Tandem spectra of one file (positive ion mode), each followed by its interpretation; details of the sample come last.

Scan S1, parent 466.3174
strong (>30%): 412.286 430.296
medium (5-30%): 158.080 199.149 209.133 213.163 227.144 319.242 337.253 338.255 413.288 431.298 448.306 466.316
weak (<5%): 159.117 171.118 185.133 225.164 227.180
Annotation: [M+H]+ of glycocholic acid (C26H43NO6); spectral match. CC(CCC(O)=NCC(=O)O)C1CCC2C3C(O)CC4CC(O)CCC4(C)C3CC(O)C12C. Compound class: Lipids and lipid-like molecules > Steroids and steroid derivatives. Eluted at 3.0 min.
Peaks:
158.080 C7H12NO3+ (piece *C(C)CCC(O)=NCC(=O)O)
159.117 C12H15+
171.118 C13H15+
185.133 C14H17+
199.149 C15H19+
209.133 C16H17+
213.163 C16H21+
225.164 C17H21+
227.144 C16H19O+
227.180 C17H23+
319.242 C24H31+
337.253 C24H33O+
412.286 C26H38NO3+ (3 H2O lost)
430.296 C26H40NO4+ (2 H2O lost)
448.306 C26H42NO5+ (H2O lost)
466.316 C26H44NO6+ (precursor)

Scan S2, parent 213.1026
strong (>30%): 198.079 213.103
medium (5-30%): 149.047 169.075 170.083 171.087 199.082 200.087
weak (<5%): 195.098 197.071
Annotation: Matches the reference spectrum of Harmine. Formula C13H12N2O, ion [M+H]+, structure COc1ccc2c(c1)[nH]c1c(C)nccc12. Class: Alkaloids and derivatives > Harmala alkaloids. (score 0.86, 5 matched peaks). Eluted at 2.8 min.
Peaks:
170.083 C11H10N2+•
198.079 C12H10N2O+•
213.103 C13H13N2O+ (precursor)

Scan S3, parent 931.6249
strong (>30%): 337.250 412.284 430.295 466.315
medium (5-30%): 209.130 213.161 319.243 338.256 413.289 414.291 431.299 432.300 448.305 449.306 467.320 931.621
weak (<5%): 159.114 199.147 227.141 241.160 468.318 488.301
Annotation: Composition C52H87N2O12+; not identified further. Class: Steroids and steroid derivatives. Confidence 1.00. Eluted at 3.1 min.
Peaks:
199.147 C15H19+
213.161 C11H21N2O2+
227.141 C16H19O+
241.160 C17H21O+
319.243 C24H31+
337.250 C19H33N2O3+
412.284 C26H38NO3+
430.295 C26H40NO4+
448.305 C26H42NO5+
449.306 C30H41O3+
466.315 C26H44NO6+
488.301 C28H42NO6+
931.621 C52H87N2O12+ (precursor)

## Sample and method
Species: Cyanobacteria
MS platform: maXis
Study design: A library of fractions from cyanobacterial collections was profiled by LC-MS/MS for natural product discovery on plates 32, 33 and 34. Runs are fractions of different collections plus solvent blanks; no experimental groups are compared.
Study: Cyanobacteria Plate 32 33 34
Keywords: cyanobacterial extracts
